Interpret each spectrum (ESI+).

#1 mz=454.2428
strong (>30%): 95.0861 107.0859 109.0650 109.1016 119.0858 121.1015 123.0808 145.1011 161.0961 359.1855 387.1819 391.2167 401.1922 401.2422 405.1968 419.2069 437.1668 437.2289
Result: Composition C23H36NO8+; not identified further. tR 482 s.
Peak formulas, by exact mass: 95.0861 C7H11+ | 107.0859 C8H11+ | 109.0650 C7H9O+ | 109.1016 C8H13+ | 119.0858 C9H11+ | 359.1855 C21H27O5+ (C2H9NO3 lost) | 401.2422 C20H35NO7+• | 419.2069 C23H31O7+ (H2O + NH3 lost)

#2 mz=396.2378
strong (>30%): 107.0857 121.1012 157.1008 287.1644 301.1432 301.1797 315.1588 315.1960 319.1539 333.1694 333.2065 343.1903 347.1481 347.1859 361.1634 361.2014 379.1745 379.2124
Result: Ion C21H34NO6+, likely [M+NH4]+ of C21H30O6; structure open. tR 487 s.
Peak formulas, by exact mass: 107.0857 C8H11+ | 157.1008 C12H13+ | 287.1644 C18H23O3+ | 301.1432 C18H21O4+ (C3H13NO2 lost) | 301.1797 C19H25O3+ (C2H9NO3 lost) | 315.1588 C19H23O4+ (C2H11NO2 lost) | 315.1960 C20H27O3+ (CH7NO3 lost) | 319.1539 C18H23O5+ (C3H11NO lost) | 333.1694 C19H25O5+ (C2H9NO lost) | 333.2065 C20H29O4+ (CH5NO2 lost) | 343.1903 C21H27O4+ (2 H2O + NH3 lost) | 347.1859 C20H27O5+ (CH7NO lost) | 361.2014 C21H29O5+ (H2O + NH3 lost) | 379.2124 C21H31O6+ (NH3 lost)

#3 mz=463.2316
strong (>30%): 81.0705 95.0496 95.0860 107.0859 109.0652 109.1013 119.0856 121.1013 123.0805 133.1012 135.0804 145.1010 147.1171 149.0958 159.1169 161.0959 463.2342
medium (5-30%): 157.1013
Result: Composition C25H35O8+; not identified further. tR 495 s.
Peak formulas, by exact mass: 81.0705 C6H9+ | 95.0496 C6H7O+ | 95.0860 C7H11+ | 107.0859 C8H11+ | 109.0652 C7H9O+ | 109.1013 C8H13+ | 119.0856 C9H11+ | 147.1171 C11H15+ | 149.0958 C10H13O+ | 157.1013 C12H13+ | 159.1169 C12H15+ | 463.2342 C25H35O8+ (precursor)

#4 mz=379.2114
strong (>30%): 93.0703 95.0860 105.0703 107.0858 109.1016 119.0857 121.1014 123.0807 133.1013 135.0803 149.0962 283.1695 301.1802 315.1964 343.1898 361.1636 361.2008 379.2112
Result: Ion C21H31O6+, likely [M+H]+ of C21H30O6; structure open. tR 498 s.
Peak formulas, by exact mass: 93.0703 C7H9+ | 95.0860 C7H11+ | 105.0703 C8H9+ | 107.0858 C8H11+ | 109.1016 C8H13+ | 119.0857 C9H11+ | 149.0962 C10H13O+ | 283.1695 C19H23O2+ (C2H8O4 lost) | 301.1802 C19H25O3+ (C2H6O3 lost) | 315.1964 C20H27O3+ (CH2O2 + H2O lost) | 343.1898 C21H27O4+ (2 H2O lost) | 361.2008 C21H29O5+ (H2O lost) | 379.2112 C21H31O6+ (precursor)

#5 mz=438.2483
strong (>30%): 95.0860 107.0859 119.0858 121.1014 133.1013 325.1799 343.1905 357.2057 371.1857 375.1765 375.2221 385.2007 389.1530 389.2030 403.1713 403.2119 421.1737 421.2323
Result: Composition C23H36NO7+; not identified further. tR 501 s.
Peak formulas, by exact mass: 95.0860 C7H11+ | 107.0859 C8H11+ | 119.0858 C9H11+ | 325.1799 C21H25O3+ | 343.1905 C21H27O4+ (C2H9NO3 lost) | 357.2057 C22H29O4+ (CH7NO3 lost) | 371.1857 C22H27O5+ (CH9NO2 lost) | 385.2007 C23H29O5+ (2 H2O + NH3 lost) | 403.2119 C23H31O6+ (H2O + NH3 lost)

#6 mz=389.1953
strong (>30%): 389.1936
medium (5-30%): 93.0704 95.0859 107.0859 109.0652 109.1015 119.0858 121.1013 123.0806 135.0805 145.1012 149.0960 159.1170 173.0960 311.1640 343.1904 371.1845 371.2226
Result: No confident match or formula. tR 513 s.

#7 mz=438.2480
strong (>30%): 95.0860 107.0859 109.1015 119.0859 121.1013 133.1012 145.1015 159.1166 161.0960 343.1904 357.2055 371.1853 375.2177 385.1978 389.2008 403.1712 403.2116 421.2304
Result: Ion C23H36NO7+, likely [M+NH4]+ of C23H32O7; structure open. tR 528 s.
Peak formulas, by exact mass: 95.0860 C7H11+ | 107.0859 C8H11+ | 109.1015 C8H13+ | 119.0859 C9H11+ | 159.1166 C12H15+ | 343.1904 C21H27O4+ (C2H9NO3 lost) | 357.2055 C22H29O4+ (CH7NO3 lost) | 371.1853 C22H27O5+ (CH9NO2 lost) | 375.2177 C22H31O5+ (CH5NO2 lost) | 403.2116 C23H31O6+ (H2O + NH3 lost)

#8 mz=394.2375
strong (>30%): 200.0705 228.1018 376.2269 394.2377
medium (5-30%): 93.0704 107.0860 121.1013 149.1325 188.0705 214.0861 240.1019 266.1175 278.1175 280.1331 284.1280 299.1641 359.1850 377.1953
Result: Composition C25H32NO3+; not identified further. tR 539 s.
Peak formulas, by exact mass: 93.0704 C7H9+ | 107.0860 C8H11+ | 149.1325 C11H17+ | 188.0705 C11H10NO2+ | 200.0705 C12H10NO2+ | 214.0861 C13H12NO2+ | 228.1018 C14H14NO2+ | 240.1019 C15H14NO2+ | 266.1175 C17H16NO2+ | 278.1175 C18H16NO2+ | 280.1331 C18H18NO2+ | 284.1280 C17H18NO3+ | 299.1641 C19H23O3+ (C6H9N lost) | 376.2269 C25H30NO2+ (H2O lost) | 394.2377 C25H32NO3+ (precursor)

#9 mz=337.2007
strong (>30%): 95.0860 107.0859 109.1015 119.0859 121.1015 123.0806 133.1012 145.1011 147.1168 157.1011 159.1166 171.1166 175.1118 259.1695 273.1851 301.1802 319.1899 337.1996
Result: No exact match. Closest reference: Verrucarol, CC1=CC2OC3CC(O)C(C)(C2(CO)CC1)C31CO1 ([M+H]+ 267.1591), shifted by +70.0419 (+C4H6O). (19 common, 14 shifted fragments) Formula C19H28O5, [M+H]+. Treat the relationship as a lead only. tR 543 s.
Peak formulas, by exact mass: 95.0860 C7H11+ | 107.0859 C8H11+ | 109.1015 C8H13+ | 119.0859 C9H11+ | 147.1168 C11H15+ | 157.1011 C12H13+ | 159.1166 C12H15+ | 171.1166 C13H15+ | 175.1118 C12H15O+ | 259.1695 C17H23O2+ (C2H6O3 lost) | 273.1851 C18H25O2+ (CH2O2 + H2O lost) | 301.1802 C19H25O3+ (2 H2O lost) | 319.1899 C19H27O4+ (H2O lost) | 337.1996 C19H29O5+ (precursor)

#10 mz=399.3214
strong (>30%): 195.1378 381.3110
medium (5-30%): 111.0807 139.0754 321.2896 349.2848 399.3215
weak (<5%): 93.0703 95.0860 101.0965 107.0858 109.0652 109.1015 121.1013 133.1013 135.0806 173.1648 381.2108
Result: Ion C22H43N2O4+, likely [M+H]+ of C22H42N2O4; structure open. tR 567 s.
Peak formulas, by exact mass: 111.0807 C7H11O+ | 139.0754 C8H11O2+ | 195.1378 C12H19O2+ | 321.2896 C20H37N2O+ (C2H6O3 lost) | 349.2848 C21H37N2O2+ (CH6O2 lost) | 381.3110 C22H41N2O3+ (H2O lost) | 399.3215 C22H43N2O4+ (precursor)

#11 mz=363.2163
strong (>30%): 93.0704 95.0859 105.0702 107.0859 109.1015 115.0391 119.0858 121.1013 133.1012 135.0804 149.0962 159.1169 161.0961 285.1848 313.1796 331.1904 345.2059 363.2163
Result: Ion C21H31O5+, likely [M+H]+ of C21H30O5; structure open. tR 572 s.
Peak formulas, by exact mass: 93.0704 C7H9+ | 95.0859 C7H11+ | 105.0702 C8H9+ | 107.0859 C8H11+ | 109.1015 C8H13+ | 115.0391 C5H7O3+ | 119.0858 C9H11+ | 149.0962 C10H13O+ | 159.1169 C12H15+ | 285.1848 C19H25O2+ (C2H6O3 lost) | 313.1796 C20H25O3+ (CH6O2 lost) | 331.1904 C20H27O4+ (CH4O lost) | 345.2059 C21H29O4+ (H2O lost) | 363.2163 C21H31O5+ (precursor)

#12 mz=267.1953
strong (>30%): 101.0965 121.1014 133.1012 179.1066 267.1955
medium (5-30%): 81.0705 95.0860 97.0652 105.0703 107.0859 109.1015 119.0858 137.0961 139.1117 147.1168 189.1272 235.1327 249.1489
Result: Composition C16H27O3+; not identified further. tR 575 s.
Peak formulas, by exact mass: 81.0705 C6H9+ | 95.0860 C7H11+ | 97.0652 C6H9O+ | 101.0965 C6H13O+ | 105.0703 C8H9+ | 107.0859 C8H11+ | 109.1015 C8H13+ | 119.0858 C9H11+ | 137.0961 C9H13O+ | 139.1117 C9H15O+ | 147.1168 C11H15+ | 179.1066 C11H15O2+ (C5H12O lost) | 189.1272 C13H17O+ (C3H10O2 lost) | 267.1955 C16H27O3+ (precursor)

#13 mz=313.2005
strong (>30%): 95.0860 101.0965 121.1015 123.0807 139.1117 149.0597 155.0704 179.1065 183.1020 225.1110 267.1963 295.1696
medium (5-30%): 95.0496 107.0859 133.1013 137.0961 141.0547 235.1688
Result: Best ion formula, uncertain: C17H29O5+. tR 576 s.
Peak formulas, by exact mass: 95.0496 C6H7O+ | 95.0860 C7H11+ | 101.0965 C6H13O+ | 107.0859 C8H11+ | 137.0961 C9H13O+ | 139.1117 C9H15O+ | 141.0547 C7H9O3+ | 149.0597 C9H9O2+ | 155.0704 C8H11O3+ | 179.1065 C11H15O2+ | 183.1020 C10H15O3+ | 235.1688 C15H23O2+ (C2H6O3 lost) | 267.1963 C16H27O3+ (CH2O2 lost)

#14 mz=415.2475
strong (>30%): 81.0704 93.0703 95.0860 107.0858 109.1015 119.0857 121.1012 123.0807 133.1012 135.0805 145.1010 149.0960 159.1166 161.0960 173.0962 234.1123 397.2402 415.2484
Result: Composition C25H35O5+; not identified further. tR 590 s.
Peak formulas, by exact mass: 81.0704 C6H9+ | 93.0703 C7H9+ | 95.0860 C7H11+ | 107.0858 C8H11+ | 109.1015 C8H13+ | 119.0857 C9H11+ | 149.0960 C10H13O+ | 159.1166 C12H15+ | 415.2484 C25H35O5+ (precursor)

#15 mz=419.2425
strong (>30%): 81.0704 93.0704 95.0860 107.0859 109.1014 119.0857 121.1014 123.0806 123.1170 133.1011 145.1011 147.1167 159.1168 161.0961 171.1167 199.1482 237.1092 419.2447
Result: Composition C24H35O6+; not identified further. tR 595 s.
Peak formulas, by exact mass: 81.0704 C6H9+ | 93.0704 C7H9+ | 95.0860 C7H11+ | 107.0859 C8H11+ | 109.1014 C8H13+ | 119.0857 C9H11+ | 123.1170 C9H15+ | 147.1167 C11H15+ | 159.1168 C12H15+ | 171.1167 C13H15+ | 199.1482 C15H19+ | 419.2447 C24H35O6+ (precursor)

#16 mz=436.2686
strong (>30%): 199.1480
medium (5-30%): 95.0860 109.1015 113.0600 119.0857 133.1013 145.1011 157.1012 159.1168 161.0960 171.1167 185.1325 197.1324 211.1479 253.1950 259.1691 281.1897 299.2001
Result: Ion C24H38NO6+, likely [M+NH4]+ of C24H34O6; structure open. Class: Prenol lipids. tR 608 s.
Peak formulas, by exact mass: 95.0860 C7H11+ | 109.1015 C8H13+ | 113.0600 C6H9O2+ | 119.0857 C9H11+ | 157.1012 C12H13+ | 159.1168 C12H15+ | 171.1167 C13H15+ | 185.1325 C14H17+ | 197.1324 C15H17+ | 199.1480 C15H19+ | 211.1479 C16H19+ | 253.1950 C19H25+ | 259.1691 C17H23O2+ | 299.2001 C20H27O2+

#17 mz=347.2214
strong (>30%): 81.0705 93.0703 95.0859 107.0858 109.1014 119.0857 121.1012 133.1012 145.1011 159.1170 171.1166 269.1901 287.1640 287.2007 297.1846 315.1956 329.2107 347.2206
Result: Composition C21H31O4+; not identified further. tR 620 s.
Peak formulas, by exact mass: 81.0705 C6H9+ | 93.0703 C7H9+ | 95.0859 C7H11+ | 107.0858 C8H11+ | 109.1014 C8H13+ | 119.0857 C9H11+ | 159.1170 C12H15+ | 171.1166 C13H15+ | 269.1901 C19H25O+ (C2H6O3 lost) | 287.1640 C18H23O3+ (C3H8O lost) | 287.2007 C19H27O2+ (C2H4O2 lost) | 297.1846 C20H25O2+ (CH6O2 lost) | 315.1956 C20H27O3+ (CH4O lost) | 329.2107 C21H29O3+ (H2O lost) | 347.2206 C21H31O4+ (precursor)

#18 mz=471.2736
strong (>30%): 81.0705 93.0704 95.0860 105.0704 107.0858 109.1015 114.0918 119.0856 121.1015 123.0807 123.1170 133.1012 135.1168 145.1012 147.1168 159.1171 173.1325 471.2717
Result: Composition C28H39O6+; not identified further. tR 624 s.
Peak formulas, by exact mass: 81.0705 C6H9+ | 93.0704 C7H9+ | 95.0860 C7H11+ | 105.0704 C8H9+ | 107.0858 C8H11+ | 109.1015 C8H13+ | 119.0856 C9H11+ | 123.1170 C9H15+ | 135.1168 C10H15+ | 147.1168 C11H15+ | 159.1171 C12H15+ | 173.1325 C13H17+ | 471.2717 C28H39O6+ (precursor)

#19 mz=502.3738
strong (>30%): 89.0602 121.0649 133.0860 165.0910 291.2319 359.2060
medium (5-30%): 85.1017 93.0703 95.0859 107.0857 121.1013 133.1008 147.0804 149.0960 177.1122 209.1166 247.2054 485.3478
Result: Composition C27H52NO7+; not identified further. tR 639 s.
Peak formulas, by exact mass: 85.1017 C6H13+ | 93.0703 C7H9+ | 95.0859 C7H11+ | 107.0857 C8H11+ | 121.0649 C8H9O+ | 147.0804 C10H11O+ | 149.0960 C10H13O+ | 165.0910 C10H13O2+ | 209.1166 C12H17O3+ | 247.2054 C17H27O+ | 359.2060 C18H31O7+ | 485.3478 C27H49O7+ (NH3 lost)

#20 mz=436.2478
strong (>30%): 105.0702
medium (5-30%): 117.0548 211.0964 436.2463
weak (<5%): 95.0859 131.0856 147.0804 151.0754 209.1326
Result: Composition C27H34NO4+; not identified further. tR 645 s.
Peak formulas, by exact mass: 105.0702 C8H9+ | 117.0548 C5H9O3+ | 147.0804 C10H11O+ | 211.0964 C11H15O4+ | 436.2463 C27H34NO4+ (precursor)

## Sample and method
Source given for the study: environmental samples
Instrument: Q Exactive
Preparation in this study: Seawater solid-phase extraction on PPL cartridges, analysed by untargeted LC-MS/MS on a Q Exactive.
Material: coastal sea water DOM
Extract: PPL solid-phase extraction
Data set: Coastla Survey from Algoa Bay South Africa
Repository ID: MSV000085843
